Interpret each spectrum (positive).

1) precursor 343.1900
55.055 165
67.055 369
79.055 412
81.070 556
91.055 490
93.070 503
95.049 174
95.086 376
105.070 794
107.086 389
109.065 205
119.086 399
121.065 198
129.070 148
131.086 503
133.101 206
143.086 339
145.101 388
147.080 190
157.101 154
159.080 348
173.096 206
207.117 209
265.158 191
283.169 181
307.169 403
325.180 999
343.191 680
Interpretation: The ion is C21H27O4+. Collision energy 27.5.
Peak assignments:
55.055 C4H7+
67.055 C5H7+
79.055 C6H7+
81.070 C6H9+
91.055 C7H7+
93.070 C7H9+
95.049 C6H7O+
95.086 C7H11+
105.070 C8H9+
107.086 C8H11+
109.065 C7H9O+
119.086 C9H11+
121.065 C8H9O+
129.070 C10H9+
131.086 C10H11+
133.101 C10H13+
143.086 C11H11+
145.101 C11H13+
147.080 C10H11O+
157.101 C12H13+
159.080 C11H11O+
173.096 C12H13O+
207.117 C16H15+
265.158 C19H21O+ (C2H6O3 lost)
283.169 C19H23O2+ (C2H4O2 lost)
307.169 C21H23O2+ (2 H2O lost)
325.180 C21H25O3+ (H2O lost)
343.191 C21H27O4+ precursor

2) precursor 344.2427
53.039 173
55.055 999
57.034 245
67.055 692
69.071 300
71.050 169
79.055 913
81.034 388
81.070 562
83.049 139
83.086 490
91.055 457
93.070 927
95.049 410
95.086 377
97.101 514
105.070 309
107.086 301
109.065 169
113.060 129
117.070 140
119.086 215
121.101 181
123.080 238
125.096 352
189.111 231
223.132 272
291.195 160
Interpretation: Ion C18H34NO5+, likely [M+NH4]+ of C18H30O5; structure open. Collision energy 27.5.
Peak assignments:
53.039 C4H5+
55.055 C4H7+
57.034 C3H5O+
67.055 C5H7+
69.071 C5H9+
71.050 C4H7O+
79.055 C6H7+
81.034 C5H5O+
81.070 C6H9+
83.049 C5H7O+
83.086 C6H11+
91.055 C7H7+
93.070 C7H9+
95.049 C6H7O+
95.086 C7H11+
97.101 C7H13+
105.070 C8H9+
107.086 C8H11+
109.065 C7H9O+
113.060 C6H9O2+
117.070 C9H9+
119.086 C9H11+
121.101 C9H13+
123.080 C8H11O+
125.096 C8H13O+

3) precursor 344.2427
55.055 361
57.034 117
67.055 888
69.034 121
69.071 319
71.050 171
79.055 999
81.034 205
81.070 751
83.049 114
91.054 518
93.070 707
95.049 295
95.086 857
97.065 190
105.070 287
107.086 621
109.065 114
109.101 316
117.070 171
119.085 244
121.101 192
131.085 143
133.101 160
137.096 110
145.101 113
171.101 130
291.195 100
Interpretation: Ion C18H34NO5+, likely [M+NH4]+ of C18H30O5; structure open. Collision energy 27.5.
Peak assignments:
55.055 C4H7+
57.034 C3H5O+
67.055 C5H7+
69.034 C4H5O+
69.071 C5H9+
71.050 C4H7O+
79.055 C6H7+
81.034 C5H5O+
81.070 C6H9+
83.049 C5H7O+
91.054 C7H7+
93.070 C7H9+
95.049 C6H7O+
95.086 C7H11+
97.065 C6H9O+
105.070 C8H9+
107.086 C8H11+
109.065 C7H9O+
109.101 C8H13+
117.070 C9H9+
119.085 C9H11+
121.101 C9H13+
131.085 C10H11+
133.101 C10H13+
137.096 C9H13O+
145.101 C11H13+
171.101 C9H15O3+

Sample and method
Study organism: Crataegus pinnatifida
Instrument: Q Exactive
Title: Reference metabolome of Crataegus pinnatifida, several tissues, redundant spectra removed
